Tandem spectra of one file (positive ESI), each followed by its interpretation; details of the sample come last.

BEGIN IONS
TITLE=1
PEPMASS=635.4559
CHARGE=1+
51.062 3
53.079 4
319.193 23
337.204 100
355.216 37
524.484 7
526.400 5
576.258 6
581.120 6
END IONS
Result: Not annotated. Observed at 6.6 min.

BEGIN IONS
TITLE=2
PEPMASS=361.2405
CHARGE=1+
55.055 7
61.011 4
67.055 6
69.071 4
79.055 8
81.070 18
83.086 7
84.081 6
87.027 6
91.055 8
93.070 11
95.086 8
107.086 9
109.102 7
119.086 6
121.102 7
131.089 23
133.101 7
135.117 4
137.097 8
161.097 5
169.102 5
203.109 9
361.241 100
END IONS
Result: Formula C19H36O4S ([M+H]+), rings plus double bonds: 2. No structure assigned. Observed at 4.0 min.
Fragment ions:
  m/z 361.241 precursor
  m/z 169.102 C13H13+ loss of C6H24O4S
  m/z 161.097 C11H13O+
  m/z 137.097 C9H13O+
  m/z 135.117 C10H15+
  m/z 133.101 C10H13+
  m/z 131.089 C7H15S+
  m/z 121.102 C9H13+
  m/z 119.086 C9H11+
  m/z 109.102 C8H13+
  m/z 107.086 C8H11+
  m/z 95.086 C7H11+
  m/z 93.070 C7H9+
  m/z 91.055 C7H7+
  m/z 87.027 C4H7S+
  m/z 83.086 C6H11+
  m/z 81.070 C6H9+
  m/z 79.055 C6H7+
  m/z 69.071 C5H9+
  m/z 67.055 C5H7+
  m/z 61.011 C2H5S+
  m/z 55.055 C4H7+

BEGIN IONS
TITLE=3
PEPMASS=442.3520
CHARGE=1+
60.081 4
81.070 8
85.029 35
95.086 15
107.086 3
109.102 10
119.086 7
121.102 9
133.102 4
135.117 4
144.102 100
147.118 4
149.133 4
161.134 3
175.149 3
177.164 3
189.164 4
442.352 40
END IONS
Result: The ion is C25H48NO5+. Observed at 5.3 min.
Fragment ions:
  m/z 442.352 precursor
  m/z 144.102 C7H14NO2+
  m/z 121.102 C9H13+
  m/z 119.086 C9H11+
  m/z 109.102 C8H13+
  m/z 95.086 C7H11+
  m/z 85.029 C4H5O2+
  m/z 81.070 C6H9+

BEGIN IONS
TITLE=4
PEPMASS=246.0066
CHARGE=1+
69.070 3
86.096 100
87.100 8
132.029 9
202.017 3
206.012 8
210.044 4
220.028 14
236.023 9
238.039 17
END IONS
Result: Not annotated. Observed at 1.7 min.

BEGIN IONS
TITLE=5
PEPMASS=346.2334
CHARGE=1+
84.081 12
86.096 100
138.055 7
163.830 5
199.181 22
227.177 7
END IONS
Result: Ion C16H32N3O5+, likely [M+H]+ of C16H31N3O5; structure open. Likely class: Polypeptides. Observed at 1.6 min.
Fragment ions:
  m/z 199.181 C11H23N2O+ loss of C5H9NO4
  m/z 138.055 C7H8NO2+
  m/z 86.096 C5H12N+
  m/z 84.081 C5H10N+

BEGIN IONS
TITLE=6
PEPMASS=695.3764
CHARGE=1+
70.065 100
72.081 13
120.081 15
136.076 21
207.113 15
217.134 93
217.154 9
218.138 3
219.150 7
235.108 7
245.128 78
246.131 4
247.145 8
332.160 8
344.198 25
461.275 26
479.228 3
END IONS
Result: Ion C36H51N6O8+, likely [M+H]+ of C36H50N6O8; structure open. Likely class: Polypeptides. Observed at 3.6 min.
Candidates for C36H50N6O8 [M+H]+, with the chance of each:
  23% CC(NC(=O)C(N)Cc1ccc(O)cc1)C(=O)N1CCCC1C(=O)NC(Cc1ccccc1)C(=O)NC(C(=O)NC(C(=O)O)C(C)C)C(C)C (in silico)
  77% other
Fragment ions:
  m/z 461.275 C24H37N4O5+
  m/z 344.198 C19H26N3O3+
  m/z 332.160 C17H22N3O4+
  m/z 247.145 C14H19N2O2+
  m/z 245.128 C14H17N2O2+
  m/z 235.108 C12H15N2O3+
  m/z 219.150 C13H19N2O+
  m/z 217.154 C10H21N2O3+
  m/z 217.134 C13H17N2O+
  m/z 207.113 C11H15N2O2+
  m/z 136.076 C8H10NO+
  m/z 120.081 C8H10N+
  m/z 72.081 C4H10N+
  m/z 70.065 C4H8N+

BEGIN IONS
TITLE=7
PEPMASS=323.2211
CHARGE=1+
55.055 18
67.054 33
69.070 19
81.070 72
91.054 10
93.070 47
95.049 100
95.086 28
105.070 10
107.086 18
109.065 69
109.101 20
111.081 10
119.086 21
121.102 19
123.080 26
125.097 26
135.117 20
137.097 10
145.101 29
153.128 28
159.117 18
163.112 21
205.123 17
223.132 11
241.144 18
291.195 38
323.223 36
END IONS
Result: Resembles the [M+H-H2O]+ spectrum of FA 18:3;O2 (m/z 293.2111); the precursor differs by +CH2O. Ion formula C19H31O4+. The formula is firmer than the structure. Observed at 4.1 min.
Fragment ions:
  m/z 323.223 precursor
  m/z 205.123 C13H17O2+ loss of C6H14O2
  m/z 163.112 C11H15O+ loss of C8H16O3
  m/z 159.117 C12H15+ loss of C7H16O4
  m/z 145.101 C11H13+ loss of C8H18O4
  m/z 137.097 C9H13O+ loss of C10H18O3
  m/z 135.117 C10H15+ loss of C9H16O4
  m/z 125.097 C8H13O+ loss of C11H18O3
  m/z 123.080 C8H11O+
  m/z 121.102 C9H13+
  m/z 119.086 C9H11+
  m/z 111.081 C7H11O+
  m/z 109.101 C8H13+
  m/z 109.065 C7H9O+
  m/z 107.086 C8H11+
  m/z 105.070 C8H9+
  m/z 95.086 C7H11+
  m/z 95.049 C6H7O+
  m/z 93.070 C7H9+
  m/z 91.054 C7H7+
  m/z 81.070 C6H9+
  m/z 69.070 C5H9+
  m/z 67.054 C5H7+
  m/z 55.055 C4H7+

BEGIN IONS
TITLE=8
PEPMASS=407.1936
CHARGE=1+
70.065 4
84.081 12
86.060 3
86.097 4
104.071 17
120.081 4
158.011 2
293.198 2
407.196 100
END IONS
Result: Ion C22H28N2NaO4+, likely [M+Na]+ of C22H28N2O4; structure open. Another ion of the same compound would help confirm this. Observed at 3.4 min.
Fragment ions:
  m/z 407.196 precursor
  m/z 293.198 C18H26N2Na+ loss of C4H2O4
  m/z 120.081 C8H10N+
  m/z 104.071 C4H10NO2+
  m/z 86.097 C5H12N+
  m/z 86.060 C4H8NO+
  m/z 84.081 C5H10N+
  m/z 70.065 C4H8N+

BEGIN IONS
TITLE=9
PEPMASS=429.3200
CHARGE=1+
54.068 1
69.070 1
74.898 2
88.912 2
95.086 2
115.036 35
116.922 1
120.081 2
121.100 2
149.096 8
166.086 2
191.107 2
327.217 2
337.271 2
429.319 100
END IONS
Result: Ion C22H46NaO6+, likely [M+Na]+ of C22H46O6; structure open. Observed at 6.8 min.
Fragment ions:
  m/z 429.319 precursor
  m/z 337.271 C19H38NaO3+ loss of C3H8O3
  m/z 149.096 C10H13O+
  m/z 121.100 C9H13+
  m/z 115.036 C3H8NaO3+
  m/z 95.086 C7H11+
  m/z 69.070 C5H9+

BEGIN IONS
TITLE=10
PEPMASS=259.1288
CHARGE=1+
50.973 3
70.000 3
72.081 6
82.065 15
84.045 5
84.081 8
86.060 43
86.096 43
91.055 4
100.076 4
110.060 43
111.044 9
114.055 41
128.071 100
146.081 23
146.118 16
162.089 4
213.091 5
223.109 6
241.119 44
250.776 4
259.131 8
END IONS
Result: The ion is C11H19N2O5+. Observed at 3.2 min.
Fragment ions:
  m/z 259.131 precursor
  m/z 241.119 C11H17N2O4+ loss of H2O
  m/z 146.118 C7H16NO2+ loss of C4H3NO3
  m/z 146.081 C6H12NO3+ loss of C5H7NO2
  m/z 128.071 C6H10NO2+ loss of C5H9NO3
  m/z 114.055 C5H8NO2+ loss of C6H11NO3
  m/z 111.044 C6H7O2+ loss of C5H12N2O3
  m/z 110.060 C6H8NO+ loss of C5H11NO4
  m/z 100.076 C5H10NO+ loss of C6H9NO4
  m/z 86.096 C5H12N+ loss of C6H7NO5
  m/z 86.060 C4H8NO+ loss of C7H11NO4
  m/z 84.081 C5H10N+ loss of C6H9NO5
  m/z 84.045 C4H6NO+ loss of C7H13NO4
  m/z 82.065 C5H8N+ loss of C6H11NO5
  m/z 72.081 C4H10N+ loss of C7H9NO5

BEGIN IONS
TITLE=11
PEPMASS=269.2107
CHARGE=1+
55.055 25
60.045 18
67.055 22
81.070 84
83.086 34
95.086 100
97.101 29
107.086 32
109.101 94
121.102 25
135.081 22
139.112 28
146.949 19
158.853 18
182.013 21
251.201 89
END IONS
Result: The ion is C16H29O3+. Observed at 5.6 min.
Fragment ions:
  m/z 251.201 C16H27O2+ loss of H2O
  m/z 139.112 C9H15O+ loss of C7H14O2
  m/z 135.081 C9H11O+ loss of C7H18O2
  m/z 121.102 C9H13+ loss of C7H16O3
  m/z 109.101 C8H13+ loss of C8H16O3
  m/z 107.086 C8H11+ loss of C8H18O3
  m/z 97.101 C7H13+ loss of C9H16O3
  m/z 95.086 C7H11+ loss of C9H18O3
  m/z 83.086 C6H11+ loss of C10H18O3
  m/z 81.070 C6H9+ loss of C10H20O3
  m/z 67.055 C5H7+
  m/z 55.055 C4H7+

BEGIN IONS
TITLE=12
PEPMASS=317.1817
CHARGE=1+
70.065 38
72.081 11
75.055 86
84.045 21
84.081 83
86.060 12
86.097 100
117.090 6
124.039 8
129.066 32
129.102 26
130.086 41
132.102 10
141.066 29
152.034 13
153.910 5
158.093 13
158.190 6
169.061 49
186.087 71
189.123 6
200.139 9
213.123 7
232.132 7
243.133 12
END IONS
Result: Ion C13H25N4O5+, likely [M+H]+ of C13H24N4O5; structure open. Observed at 0.6 min.
Candidates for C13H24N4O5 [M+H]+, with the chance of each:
  31% Gly-Gln-Ile, CCC(C)C(NC(=O)C(CCC(N)=O)NC(=O)CN)C(=O)O
  5% Gly-Gln-Leu, CC(C)CC(NC(=O)C(CCC(N)=O)NC(=O)CN)C(=O)O
  64% other
Fragment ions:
  m/z 243.133 C11H19N2O4+ loss of C2H6N2O
  m/z 213.123 C10H17N2O3+ loss of C3H8N2O2
  m/z 200.139 C9H18N3O2+ loss of C4H7NO3
  m/z 189.123 C8H17N2O3+ loss of C5H8N2O2
  m/z 186.087 C7H12N3O3+ loss of C6H13NO2
  m/z 169.061 C7H9N2O3+ loss of C6H16N2O2
  m/z 158.190 C10H24N+ loss of C3HN3O5
  m/z 158.093 C6H12N3O2+ loss of C7H13NO3
  m/z 152.034 C7H6NO3+ loss of C6H19N3O2
  m/z 141.066 C6H9N2O2+ loss of C7H16N2O3
  m/z 132.102 C6H14NO2+ loss of C7H11N3O3
  m/z 130.086 C6H12NO2+ loss of C7H13N3O3
  m/z 129.102 C6H13N2O+ loss of C7H12N2O4
  m/z 129.066 C5H9N2O2+ loss of C8H16N2O3
  m/z 124.039 C6H6NO2+ loss of C7H19N3O3
  m/z 117.090 C6H13O2+
  m/z 86.097 C5H12N+
  m/z 86.060 C4H8NO+
  m/z 84.081 C5H10N+
  m/z 84.045 C4H6NO+
  m/z 75.055 C2H7N2O+
  m/z 72.081 C4H10N+
  m/z 70.065 C4H8N+

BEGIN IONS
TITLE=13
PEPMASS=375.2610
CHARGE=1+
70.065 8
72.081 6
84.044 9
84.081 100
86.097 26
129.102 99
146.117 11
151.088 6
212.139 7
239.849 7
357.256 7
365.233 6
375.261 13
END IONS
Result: Ion C17H35N4O5+, likely [M+H]+ of C17H34N4O5; structure open. Observed at 0.9 min.
Fragment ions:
  m/z 375.261 precursor
  m/z 212.139 C10H18N3O2+ loss of C7H17NO3
  m/z 146.117 C7H16NO2+
  m/z 129.102 C6H13N2O+
  m/z 86.097 C5H12N+
  m/z 84.081 C5H10N+
  m/z 84.044 C4H6NO+
  m/z 72.081 C4H10N+
  m/z 70.065 C4H8N+

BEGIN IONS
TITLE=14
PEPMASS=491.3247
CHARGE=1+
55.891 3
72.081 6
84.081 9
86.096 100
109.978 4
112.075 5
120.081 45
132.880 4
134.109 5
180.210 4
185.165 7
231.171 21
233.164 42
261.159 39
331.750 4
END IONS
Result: Ion C26H43N4O5+, likely [M+H]+ of C26H42N4O5; structure open. Observed at 3.7 min.
Fragment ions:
  m/z 261.159 C15H21N2O2+
  m/z 233.164 C14H21N2O+
  m/z 231.171 C11H23N2O3+
  m/z 185.165 C10H21N2O+
  m/z 120.081 C8H10N+
  m/z 112.075 C6H10NO+
  m/z 86.096 C5H12N+
  m/z 84.081 C5H10N+
  m/z 72.081 C4H10N+

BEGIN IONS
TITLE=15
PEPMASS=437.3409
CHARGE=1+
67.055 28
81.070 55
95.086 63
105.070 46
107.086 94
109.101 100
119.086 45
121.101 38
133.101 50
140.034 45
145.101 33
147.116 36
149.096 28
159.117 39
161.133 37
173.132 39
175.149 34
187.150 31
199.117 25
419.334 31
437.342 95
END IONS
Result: The ion is C30H45O2+. Observed at 5.7 min.
Fragment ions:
  m/z 437.342 precursor
  m/z 175.149 C13H19+
  m/z 173.132 C13H17+
  m/z 161.133 C12H17+
  m/z 159.117 C12H15+
  m/z 149.096 C10H13O+
  m/z 147.116 C11H15+
  m/z 145.101 C11H13+
  m/z 133.101 C10H13+
  m/z 121.101 C9H13+
  m/z 119.086 C9H11+
  m/z 109.101 C8H13+
  m/z 107.086 C8H11+
  m/z 105.070 C8H9+
  m/z 95.086 C7H11+
  m/z 81.070 C6H9+
  m/z 67.055 C5H7+

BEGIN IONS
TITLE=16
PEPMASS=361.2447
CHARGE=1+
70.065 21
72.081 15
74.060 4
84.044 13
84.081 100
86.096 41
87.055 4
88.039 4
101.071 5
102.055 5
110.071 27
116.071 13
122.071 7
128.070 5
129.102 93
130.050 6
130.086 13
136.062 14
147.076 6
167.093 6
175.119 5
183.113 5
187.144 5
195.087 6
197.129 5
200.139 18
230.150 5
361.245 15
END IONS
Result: Ion C16H33N4O5+, likely [M+H]+ of C16H32N4O5; structure open. Observed at 0.4 min.
Candidates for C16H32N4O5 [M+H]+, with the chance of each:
  27% Thr-Lys-Leu, CC(C)CC(NC(=O)C(CCCCN)NC(=O)C(N)C(C)O)C(=O)O
  5% Thr-Lys-Ile, CCC(C)C(NC(=O)C(CCCCN)NC(=O)C(N)C(C)O)C(=O)O
  68% other
Fragment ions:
  m/z 361.245 precursor
  m/z 230.150 C10H20N3O3+ loss of C6H13NO2
  m/z 200.139 C9H18N3O2+ loss of C7H15NO3
  m/z 197.129 C10H17N2O2+ loss of C6H16N2O3
  m/z 195.087 C8H11N4O2+ loss of C8H22O3
  m/z 187.144 C9H19N2O2+ loss of C7H14N2O3
  m/z 183.113 C9H15N2O2+ loss of C7H18N2O3
  m/z 175.119 C6H15N4O2+ loss of C10H18O3
  m/z 167.093 C7H11N4O+ loss of C9H22O4
  m/z 147.076 C5H11N2O3+
  m/z 130.086 C6H12NO2+
  m/z 130.050 C5H8NO3+
  m/z 129.102 C6H13N2O+
  m/z 128.070 C6H10NO2+
  m/z 122.071 C6H8N3+
  m/z 116.071 C5H10NO2+
  m/z 110.071 C5H8N3+
  m/z 102.055 C4H8NO2+
  m/z 101.071 C4H9N2O+
  m/z 88.039 C3H6NO2+
  m/z 86.096 C5H12N+
  m/z 84.081 C5H10N+
  m/z 84.044 C4H6NO+
  m/z 74.060 C3H8NO+
  m/z 72.081 C4H10N+
  m/z 70.065 C4H8N+

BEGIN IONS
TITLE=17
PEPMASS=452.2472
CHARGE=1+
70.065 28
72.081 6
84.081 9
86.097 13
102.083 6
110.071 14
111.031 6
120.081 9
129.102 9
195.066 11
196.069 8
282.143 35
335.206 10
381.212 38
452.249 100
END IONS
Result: Ion C19H35N5NaO6+, likely [M+Na]+ of C19H35N5O6; structure open. Observed at 2.4 min.
Fragment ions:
  m/z 452.249 precursor
  m/z 335.206 C15H28N4NaO3+ loss of C4H7NO3
  m/z 282.143 C11H21N3NaO4+ loss of C8H14N2O2
  m/z 129.102 C6H13N2O+
  m/z 120.081 C8H10N+
  m/z 111.031 C5H5NO2+•
  m/z 110.071 C5H8N3+
  m/z 86.097 C5H12N+
  m/z 84.081 C5H10N+
  m/z 72.081 C4H10N+
  m/z 70.065 C4H8N+

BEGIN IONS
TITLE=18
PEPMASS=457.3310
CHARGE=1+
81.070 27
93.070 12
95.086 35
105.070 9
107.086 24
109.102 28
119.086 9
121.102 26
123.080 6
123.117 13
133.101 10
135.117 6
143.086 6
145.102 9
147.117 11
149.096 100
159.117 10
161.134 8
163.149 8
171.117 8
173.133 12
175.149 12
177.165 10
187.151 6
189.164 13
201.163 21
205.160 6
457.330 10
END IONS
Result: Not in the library, but it fragments like Methyl glycyrrhetinate (COC(=O)C1(C)CCC2(C)CCC3(C)C(=CC(=O)C4C5(C)CCC(O)C(C)(C)C5CCC43C)C2C1) offset by -28.0313 = -C2H4. So [M+H]+ of C29H44O4. The formula is firmer than the structure. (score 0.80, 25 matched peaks). Observed at 4.8 min.
Fragment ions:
  m/z 457.330 precursor
  m/z 189.164 C14H21+
  m/z 177.165 C13H21+
  m/z 175.149 C13H19+
  m/z 173.133 C13H17+
  m/z 171.117 C13H15+
  m/z 159.117 C12H15+
  m/z 149.096 C10H13O+
  m/z 147.117 C11H15+
  m/z 145.102 C11H13+
  m/z 143.086 C11H11+
  m/z 135.117 C10H15+
  m/z 133.101 C10H13+
  m/z 123.117 C9H15+
  m/z 123.080 C8H11O+
  m/z 121.102 C9H13+
  m/z 119.086 C9H11+
  m/z 109.102 C8H13+
  m/z 107.086 C8H11+
  m/z 105.070 C8H9+
  m/z 95.086 C7H11+
  m/z 93.070 C7H9+
  m/z 81.070 C6H9+

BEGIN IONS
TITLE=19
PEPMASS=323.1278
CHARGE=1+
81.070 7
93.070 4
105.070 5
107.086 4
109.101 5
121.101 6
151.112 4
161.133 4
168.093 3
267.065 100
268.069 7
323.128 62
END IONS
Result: The ion is C20H19O4+. Observed at 5.2 min.
Fragment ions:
  m/z 323.128 precursor
  m/z 267.065 C16H11O4+ loss of C4H8
  m/z 121.101 C9H13+
  m/z 109.101 C8H13+
  m/z 105.070 C8H9+
  m/z 93.070 C7H9+
  m/z 81.070 C6H9+

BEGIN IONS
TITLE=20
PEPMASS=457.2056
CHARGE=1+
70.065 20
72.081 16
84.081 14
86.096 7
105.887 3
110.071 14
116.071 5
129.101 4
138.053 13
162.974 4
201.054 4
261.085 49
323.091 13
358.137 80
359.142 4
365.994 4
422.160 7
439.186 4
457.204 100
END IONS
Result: Ion C21H30N4NaO6+, likely [M+Na]+ of C21H30N4O6; structure open. Observed at 2.4 min.
Fragment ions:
  m/z 457.204 precursor
  m/z 358.137 C16H21N3NaO5+ loss of C5H9NO
  m/z 261.085 C11H14N2NaO4+ loss of C10H16N2O2
  m/z 201.054 C12H9O3+
  m/z 138.053 C5H9NNaO2+
  m/z 129.101 C6H13N2O+
  m/z 116.071 C5H10NO2+
  m/z 110.071 C5H8N3+
  m/z 86.096 C5H12N+
  m/z 84.081 C5H10N+
  m/z 72.081 C4H10N+
  m/z 70.065 C4H8N+

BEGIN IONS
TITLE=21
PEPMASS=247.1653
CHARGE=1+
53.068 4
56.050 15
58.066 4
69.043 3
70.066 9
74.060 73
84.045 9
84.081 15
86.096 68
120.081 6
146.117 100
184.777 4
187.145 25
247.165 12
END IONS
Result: Ion C11H23N2O4+, likely [M+H]+ of C11H22N2O4; structure open. Observed at 2.2 min.
Candidates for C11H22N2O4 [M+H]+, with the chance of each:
  10% COC(=O)C(CC(C)C)NC(=O)C(N)C(C)O (in silico)
  3% CCC(C)C(NC(=O)C(N)C(C)O)C(=O)OC (in silico)
  87% other
Fragment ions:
  m/z 247.165 precursor
  m/z 187.145 C9H19N2O2+ loss of C2H4O2
  m/z 146.117 C7H16NO2+ loss of C4H7NO2
  m/z 120.081 C8H10N+ loss of C3H13NO4
  m/z 86.096 C5H12N+ loss of C6H11NO4
  m/z 84.081 C5H10N+ loss of C6H13NO4
  m/z 84.045 C4H6NO+ loss of C7H17NO3
  m/z 74.060 C3H8NO+ loss of C8H15NO3
  m/z 70.066 C4H8N+ loss of C7H15NO4
  m/z 58.066 C3H8N+ loss of C8H15NO4
  m/z 56.050 C3H6N+ loss of C8H17NO4

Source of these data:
Organism: Mus musculus
Instrument: Q Exactive
Preparation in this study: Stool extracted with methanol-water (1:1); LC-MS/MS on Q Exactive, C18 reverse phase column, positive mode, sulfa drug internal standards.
Sample metadata: latitude and longitude as deposited: 42.06 N, 87.67 W; material: stool; treatment: MV; strain: C57BL/6N; sleep: sleep deprivation; method: C18 reverse phase, positive mode, Q Exactive; time: necropsy; extract: methanol-water (1:1)
Data set: ONR Primary - Stool
Accession: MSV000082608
